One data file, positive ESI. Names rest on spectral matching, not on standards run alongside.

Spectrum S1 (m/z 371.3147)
129.0544(1000) <C6H9O3+>
147.0650(751) <C6H11O4+>
111.0440(617) <C6H7O2+>
101.0596(405) <C5H9O2+>
130.0579(139)
71.0855(136) <C5H11+>
148.0684(113)
112.0474(84)
102.0630(45)
259.1905(34) <C14H27O4+ from *OC(=O)CCCCC(=O)OCC(CC)CCCC>
83.0492(33) <C5H7O+>
241.1798(24) <C14H25O3+ from *C(=O)CCCCC(=O)OCC(CC)CCCC>
-> Neutral formula C22H42O4 ([M+H]+); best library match Di(2-ethylhexyl) adipate, SMILES CCCCC(CC)COC(=O)CCCCC(=O)OCC(CC)CCCC. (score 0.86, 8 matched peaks). Observed at 134 s. CE 25.

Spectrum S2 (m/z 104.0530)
61.0107(1000) <C2H5S+ (loss of C2H5N)>
87.0441(607)
56.0495(454) <C3H6N+ (loss of CH4S)>
58.0652(417) <C3H8N+ (loss of CH2S)>
86.0600(263)
60.0808(203) <C3H10N+ (loss of CS)>
69.0335(183)
86.0963(63)
60.0444(53)
-> The ion is C4H10NS+. Possibly formed in the source. Observed at 170 s. CE 25.

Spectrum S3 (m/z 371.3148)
129.0546(1000) <C6H9O3+>
147.0650(723) <C6H11O4+>
111.0441(604) <C6H7O2+>
101.0597(346) <C5H9O2+>
71.0856(122) <C5H11+>
259.1903(46) <C14H27O4+ from *OC(=O)CCCCC(=O)OCC(CC)CCCC>
130.0581(36)
241.1797(29) <C14H25O3+ from *C(=O)CCCCC(=O)OCC(CC)CCCC>
148.0685(27)
83.0493(27) <C5H7O+>
112.0475(23)
-> [M+H]+ of Di(2-ethylhexyl) adipate (C22H42O4); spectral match. O=C(CCCCC(=O)OCC(CC)CCCC)OCC(CC)CCCC. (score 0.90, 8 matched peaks). Observed at 157 s. CE 25.

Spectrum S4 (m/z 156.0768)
110.0712(1000) <C5H8N3+ histidine immonium>
156.0767(217) <C6H10N3O2+ (precursor)>
83.0604(63) <C4H7N2+ from *Cc1cnc[nH]1>
95.0603(62) <C5H7N2+ (loss of CH3NO2)>
113.9635(58)
90.9478(56)
93.0447(43) <C5H5N2+ (loss of CH5NO2)>
131.9742(40)
72.9371(38)
82.0526(23)
-> C6H9N3O2, seen as [M+H]+. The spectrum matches histidine, NC(Cc1cnc[nH]1)C(=O)O (MSI level 2). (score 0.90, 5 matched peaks). Observed at 140 s. CE 25.

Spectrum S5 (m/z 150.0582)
56.0496(1000) <C3H6N+ (loss of C2H6O2S)>
104.0529(963) <C4H10NS+ (loss of CH2O2)>
133.0318(767) <C5H9O2S+ (loss of NH3)>
61.0108(634) <C2H5S+ (loss of C3H7NO2)>
102.0550(299) <C4H8NO2+ (loss of CH4S)>
150.0583(205) <C5H12NO2S+ (precursor)>
87.0264(142) <C4H7S+ (loss of CH5NO2)>
74.0237(87) <C2H4NO2+ (loss of C3H8S)>
105.0562(80)
74.0601(79) <C3H8NO+ (loss of C2H4OS)>
57.0529(71)
134.0352(66)
84.0445(32) <C4H6NO+ (loss of CH6OS)>
85.0284(29) <C4H5O2+ (loss of CH7NS)>
62.0141(23)
105.0033(21)
-> [M+H]+ of Methionine (C5H11NO2S); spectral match. CSCCC(N)C(=O)O. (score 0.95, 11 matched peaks). Observed at 170 s. CE 25.

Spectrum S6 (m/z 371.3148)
129.0544(1000) <C6H9O3+>
147.0649(668) <C6H11O4+>
111.0439(598) <C6H7O2+>
101.0596(394) <C5H9O2+>
130.0579(152)
71.0855(134) <C5H11+>
148.0684(112)
112.0473(85)
102.0630(40)
259.1906(37) <C14H27O4+ from *OC(=O)CCCCC(=O)OCC(CC)CCCC>
83.0492(33) <C5H7O+>
241.1797(26) <C14H25O3+ from *C(=O)CCCCC(=O)OCC(CC)CCCC>
-> [M+H]+, C22H42O4, CCCCC(CC)COC(=O)CCCCC(=O)OCC(CC)CCCC, Di(2-ethylhexyl) adipate [level 2]. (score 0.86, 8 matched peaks). Observed at 158 s. CE 25.

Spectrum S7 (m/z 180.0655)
108.0444(1000) <C6H6NO+ (loss of C3H4O2)>
152.0705(592) <C8H10NO2+ (loss of CO)>
134.0600(349) <C8H8NO+ (loss of CH2O2)>
180.0654(314) <C9H10NO3+ (precursor)>
106.0651(202) <C7H8N+ (loss of C2H2O3)>
137.0820(142)
79.0543(86) <C6H7+>
117.9798(74)
162.0914(70)
116.9718(60)
80.0495(60) <C5H6N+>
95.0604(53)
167.0548(47)
134.0966(44)
151.1116(43)
94.0651(43) <C6H8N+ (loss of C3H2O3)>
129.9788(34)
111.9683(34)
73.0998(33)
163.0069(31)
163.0175(31)
63.9914(30)
-> The ion is C9H10NO3+. Observed at 148 s. CE 25.
Candidates, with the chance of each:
- 2-[2-formyl-5-(hydroxymethyl)pyrrol-1-yl]propanoic acid, CC(C(=O)O)n1c(C=O)ccc1CO as [M+H-H2O]+ (in silico): 0.13
- CC1C(=O)OCc2ccc(C=O)n21 as [M+H]+: 0.11
- other: 0.76

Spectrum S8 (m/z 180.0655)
108.0444(1000) <C6H6NO+ (loss of C3H4O2)>
152.0705(746) <C8H10NO2+ (loss of CO)>
180.0654(393) <C9H10NO3+ (precursor)>
134.0600(349) <C8H8NO+ (loss of CH2O2)>
106.0650(231) <C7H8N+ (loss of C2H2O3)>
137.0822(160)
80.0495(110) <C5H6N+>
162.0912(94)
167.0551(85)
163.0060(62)
117.9798(56)
68.0496(53) <C4H6N+>
79.0545(52) <C6H7+>
95.0608(48)
116.9719(44)
124.0395(44) <C6H6NO2+ (loss of C3H4O)>
56.0496(41) <C3H6N+>
94.0651(39)
91.0543(38)
108.9296(34)
51.9669(33)
-> The ion is C9H10NO3+. Observed at 142 s. CE 25.
Candidates, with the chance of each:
- 2-[2-formyl-5-(hydroxymethyl)pyrrol-1-yl]propanoic acid, CC(C(=O)O)n1c(C=O)ccc1CO as [M+H-H2O]+ (in silico): 0.13
- CC1C(=O)OCc2ccc(C=O)n21 as [M+H]+: 0.11
- other: 0.76

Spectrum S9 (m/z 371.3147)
129.0545(1000) <C6H9O3+>
147.0650(685) <C6H11O4+>
111.0440(581) <C6H7O2+>
130.0579(398)
101.0596(396) <C5H9O2+>
148.0684(324)
112.0473(251)
102.0629(140)
71.0855(131) <C5H11+>
149.0697(62)
72.0889(41)
83.0491(34) <C5H7O+>
131.0593(31)
260.1936(28)
242.1830(27)
103.0638(22)
-> [M+H]+ of C22H42O4. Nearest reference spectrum Di(2-ethylhexyl) adipate, CCCCC(CC)COC(=O)CCCCC(=O)OCC(CC)CCCC; the fit is partial, so an isomer is as likely. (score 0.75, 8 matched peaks). Observed at 141 s. CE 25.

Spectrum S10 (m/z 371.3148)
129.0544(1000) <C6H9O3+>
147.0649(745) <C6H11O4+>
111.0439(594) <C6H7O2+>
101.0595(342) <C5H9O2+>
71.0855(118) <C5H11+>
259.1903(52) <C14H27O4+ from *OC(=O)CCCCC(=O)OCC(CC)CCCC>
130.0579(38)
241.1796(35) <C14H25O3+ from *C(=O)CCCCC(=O)OCC(CC)CCCC>
148.0684(30)
112.0473(25)
83.0491(24) <C5H7O+>
-> Putatively Di(2-ethylhexyl) adipate (C22H42O4, [M+H]+): CCCCC(CC)COC(=O)CCCCC(=O)OCC(CC)CCCC. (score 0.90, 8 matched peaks). Observed at 167 s. CE 25.

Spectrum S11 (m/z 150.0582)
104.0529(1000) <C4H10NS+ (loss of CH2O2)>
56.0496(845) <C3H6N+ (loss of C2H6O2S)>
133.0317(794) <C5H9O2S+ (loss of NH3)>
61.0108(519) <C2H5S+ (loss of C3H7NO2)>
102.0550(290) <C4H8NO2+ (loss of CH4S)>
150.0583(240) <C5H12NO2S+ (precursor)>
87.0264(130) <C4H7S+ (loss of CH5NO2)>
74.0238(69) <C2H4NO2+ (loss of C3H8S)>
74.0602(61) <C3H8NO+ (loss of C2H4OS)>
84.0445(35) <C4H6NO+ (loss of CH6OS)>
85.0285(26) <C4H5O2+ (loss of CH7NS)>
85.0478(26)
-> C5H11NO2S, seen as [M+H]+. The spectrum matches Methionine, CSCCC(N)C(=O)O (MSI level 2). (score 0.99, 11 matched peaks). Observed at 168 s. CE 25.

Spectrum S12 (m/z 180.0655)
108.0444(1000) <C6H6NO+ (loss of C3H4O2)>
152.0706(836) <C8H10NO2+ (loss of CO)>
134.0601(400) <C8H8NO+ (loss of CH2O2)>
180.0655(367) <C9H10NO3+ (precursor)>
106.0652(249) <C7H8N+ (loss of C2H2O3)>
137.0822(90)
80.0495(89) <C5H6N+>
79.0544(75) <C6H7+>
117.9796(72)
167.0553(43)
162.0912(43)
94.0653(34)
116.9719(32)
122.0601(30)
169.1092(24)
105.0576(24)
167.1082(22)
-> The ion is C9H10NO3+. Observed at 158 s. CE 25.
Candidates, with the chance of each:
- 2-[2-formyl-5-(hydroxymethyl)pyrrol-1-yl]propanoic acid, CC(C(=O)O)n1c(C=O)ccc1CO as [M+H-H2O]+ (in silico): 0.13
- CC1C(=O)OCc2ccc(C=O)n21 as [M+H]+: 0.11
- other: 0.76

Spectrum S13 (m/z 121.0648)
121.0647(1000) <C8H9O+ (precursor)>
103.0542(445) <C8H7+ (loss of H2O)>
95.0491(418) <C6H7O+ (loss of C2H2)>
91.0543(301) <C7H7+ (loss of CH2O)>
93.0699(299) <C7H9+ (loss of CO)>
105.0447(210)
104.0575(59)
77.0386(56) <C6H5+ (loss of C2H4O)>
96.0525(38)
94.0732(37)
92.0577(29)
106.0480(21)
105.0699(18)
51.0231(13)
94.0414(11)
84.9594(10)
102.0464(10)
-> The ion is C8H9O+. Observed at 182 s. CE 25.

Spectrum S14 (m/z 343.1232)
121.0647(1000) <C8H9O+>
138.0912(528)
85.0284(523) <C4H5O2+>
145.0494(388) <C6H9O4+>
127.0388(380) <C6H7O3+>
202.0777(329)
163.0601(288) <C6H11O5+>
91.0390(260) <C3H7O3+>
97.0280(164) <C5H5O2+>
138.0549(162)
256.8232(122)
245.8777(119)
300.2496(107)
120.0537(88)
-> The ion is C12H23O11+. Observed at 178 s. CE 25.

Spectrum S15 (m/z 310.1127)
274.0921(1000) <C11H16NO7+ (loss of 2 H2O)>
121.0284(542) <C7H5O2+>
167.0339(476) <C8H7O4+>
197.0444(373) <C9H9O5+>
275.0954(368)
112.0393(220) <C5H6NO2+>
292.1025(219) <C11H18NO8+ (loss of H2O)>
232.0814(189) <C9H14NO6+ (loss of C2H6O3)>
172.0603(187) <C7H10NO4+>
130.0499(186) <C5H8NO3+>
179.0338(180) <C9H7O4+>
151.0389(157) <C8H7O3+>
196.0604(152) <C9H10NO4+>
168.0374(142)
214.0709(133) <C9H12NO5+ (loss of C2H8O4)>
256.0815(131) <C11H14NO6+ (loss of 3 H2O)>
154.0499(129) <C7H8NO3+>
293.1059(123)
122.0317(111)
215.0550(106) <C9H11O6+ (loss of C2H9NO3)>
123.0442(102) <C7H7O2+>
103.0390(98) <C4H7O3+>
-> The ion is C11H20NO9+. Observed at 150 s. CE 25.

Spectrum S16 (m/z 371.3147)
129.0546(1000) <C6H9O3+>
147.0650(738) <C6H11O4+>
111.0440(594) <C6H7O2+>
101.0596(427) <C5H9O2+>
130.0579(417)
148.0684(326)
112.0474(263)
71.0855(164) <C5H11+>
102.0630(131)
149.0695(65)
72.0889(46)
83.0491(38) <C5H7O+>
260.1939(30)
131.0588(26)
103.0637(24)
242.1832(22)
241.1801(21) <C14H25O3+>
261.1966(21)
-> Formula C22H42O4, ion [M+H]+. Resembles Di(2-ethylhexyl) adipate (CCCCC(CC)COC(=O)CCCCC(=O)OCC(CC)CCCC) but not peak for peak; possibly an isomer. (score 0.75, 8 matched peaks). Observed at 134 s. CE 25.

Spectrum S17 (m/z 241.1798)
101.0596(1000) <C5H9O2+>
202.0777(648)
111.0442(504) <C6H7O2+>
129.0545(370) <C6H9O3+>
55.0543(247) <C4H7+>
150.9642(215)
156.9069(210)
71.0857(203) <C5H11+>
57.0701(202) <C4H9+>
109.1009(195) <C8H13+>
150.9309(193)
150.9433(182)
54.0346(172)
-> The ion is C14H25O3+. Observed at 167 s. CE 25.

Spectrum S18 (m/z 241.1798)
101.0597(1000) <C5H9O2+>
202.0777(974)
111.0440(950) <C6H7O2+>
57.0700(496) <C4H9+>
55.0542(405) <C4H7+>
183.0765(353)
71.0854(315) <C5H11+>
228.8635(302)
-> The ion is C14H25O3+. Observed at 156 s. CE 25.

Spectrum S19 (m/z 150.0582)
56.0496(1000) <C3H6N+ (loss of C2H6O2S)>
104.0529(983) <C4H10NS+ (loss of CH2O2)>
133.0318(784) <C5H9O2S+ (loss of NH3)>
61.0108(664) <C2H5S+ (loss of C3H7NO2)>
102.0550(306) <C4H8NO2+ (loss of CH4S)>
150.0582(222) <C5H12NO2S+ (precursor)>
87.0264(141) <C4H7S+ (loss of CH5NO2)>
105.0563(81)
74.0238(79) <C2H4NO2+ (loss of C3H8S)>
74.0601(75) <C3H8NO+ (loss of C2H4OS)>
134.0352(72)
57.0530(54)
84.0445(51) <C4H6NO+ (loss of CH6OS)>
85.0285(39) <C4H5O2+ (loss of CH7NS)>
128.0193(38)
62.0142(25)
100.0244(25)
103.0584(22)
-> Level 2: Methionine | C5H11NO2S | [M+H]+ | CSCCC(N)C(=O)O Isomers are not excluded. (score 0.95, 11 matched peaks). Observed at 133 s. CE 25.

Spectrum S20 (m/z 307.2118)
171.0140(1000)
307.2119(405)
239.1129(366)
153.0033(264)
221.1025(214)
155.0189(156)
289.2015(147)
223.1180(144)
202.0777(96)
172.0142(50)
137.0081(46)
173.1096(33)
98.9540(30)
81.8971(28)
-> No confident match or formula. Observed at 151 s. CE 25.

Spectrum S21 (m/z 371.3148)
129.0546(1000) <C6H9O3+>
147.0651(763) <C6H11O4+>
111.0440(587) <C6H7O2+>
130.0579(432)
101.0596(422) <C5H9O2+>
148.0684(326)
112.0474(253)
71.0856(158) <C5H11+>
102.0630(149)
149.0695(64)
72.0889(50)
83.0492(42) <C5H7O+>
260.1941(40)
131.0592(31)
242.1837(24)
-> Formula C22H42O4, ion [M+H]+. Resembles Di(2-ethylhexyl) adipate (CCCCC(CC)COC(=O)CCCCC(=O)OCC(CC)CCCC) but not peak for peak; possibly an isomer. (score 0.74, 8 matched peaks). Observed at 167 s. CE 25.

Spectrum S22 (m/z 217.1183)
84.0445(1000) <C4H6NO+>
90.0551(939) <C3H8NO2+>
156.0655(538) <C7H10NO3+ (loss of C2H7NO)>
154.0863(488) <C8H12NO2+ (loss of CH5NO2)>
130.0499(410) <C5H8NO3+ (loss of C4H9NO)>
202.0777(231)
172.0965(219) <C8H14NO3+ (loss of CH3NO)>
126.0915(215) <C7H12NO+ (loss of C2H5NO3)>
141.0183(121)
147.8448(104)
88.0758(74) <C4H10NO+>
-> Likely formula C9H16N2O4 ([M+H]+, ion C9H17N2O4+). Observed at 139 s. CE 25.
Candidates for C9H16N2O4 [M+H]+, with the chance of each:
- butyrylglutamine, CCCC(=O)NC(CCC(N)=O)C(=O)O: 0.25
- 2-amino-5-(butanoylamino)-5-oxopentanoic acid, CCCC(=O)NC(=O)CCC(N)C(=O)O: 0.04
- other: 0.71

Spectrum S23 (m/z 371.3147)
129.0545(1000) <C6H9O3+>
147.0650(747) <C6H11O4+>
111.0439(593) <C6H7O2+>
101.0596(343) <C5H9O2+>
71.0856(127) <C5H11+>
259.1904(53) <C14H27O4+ from *OC(=O)CCCCC(=O)OCC(CC)CCCC>
130.0580(38)
241.1797(35) <C14H25O3+ from *C(=O)CCCCC(=O)OCC(CC)CCCC>
83.0492(29) <C5H7O+>
148.0684(28)
112.0474(20)
-> [M+H]+ of Di(2-ethylhexyl) adipate (C22H42O4); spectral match. C(CC)CC(CC)COC(=O)CCCCC(=O)OCC(CC)CCCC. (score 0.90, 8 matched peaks). Observed at 141 s. CE 25.

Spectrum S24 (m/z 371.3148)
129.0544(1000) <C6H9O3+>
147.0650(748) <C6H11O4+>
111.0439(608) <C6H7O2+>
101.0596(397) <C5H9O2+>
130.0579(137)
71.0855(135) <C5H11+>
148.0684(115)
112.0474(78)
102.0630(47)
259.1905(44) <C14H27O4+ from *OC(=O)CCCCC(=O)OCC(CC)CCCC>
83.0491(36) <C5H7O+>
241.1798(27) <C14H25O3+ from *C(=O)CCCCC(=O)OCC(CC)CCCC>
260.1939(21)
-> [M+H]+ of Di(2-ethylhexyl) adipate (C22H42O4); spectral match. C(CC)CC(CC)COC(=O)CCCCC(=O)OCC(CC)CCCC. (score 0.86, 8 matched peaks). Observed at 167 s. CE 25.

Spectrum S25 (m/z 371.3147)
129.0544(1000) <C6H9O3+>
147.0649(684) <C6H11O4+>
111.0439(614) <C6H7O2+>
101.0596(403) <C5H9O2+>
130.0579(141)
71.0855(132) <C5H11+>
148.0684(102)
112.0473(83)
259.1904(39) <C14H27O4+ from *OC(=O)CCCCC(=O)OCC(CC)CCCC>
102.0630(39)
83.0491(38) <C5H7O+>
241.1796(29) <C14H25O3+ from *C(=O)CCCCC(=O)OCC(CC)CCCC>
-> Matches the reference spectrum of Di(2-ethylhexyl) adipate. Formula C22H42O4, ion [M+H]+, structure CCCCC(CC)COC(=O)CCCCC(=O)OCC(CC)CCCC. A positional isomer or stereoisomer could give the same spectrum. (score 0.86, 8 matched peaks). Observed at 141 s. CE 25.

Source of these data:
Organism or sample type: Homo sapiens
Instrument: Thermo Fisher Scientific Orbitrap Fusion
This injection: material: infant stool; clinical group: maternal vitamin D sufficient (25-D >45 ng/mL); extract: methanol; sample source: Infant Stool MS Ionization; vitamin d status: High
Data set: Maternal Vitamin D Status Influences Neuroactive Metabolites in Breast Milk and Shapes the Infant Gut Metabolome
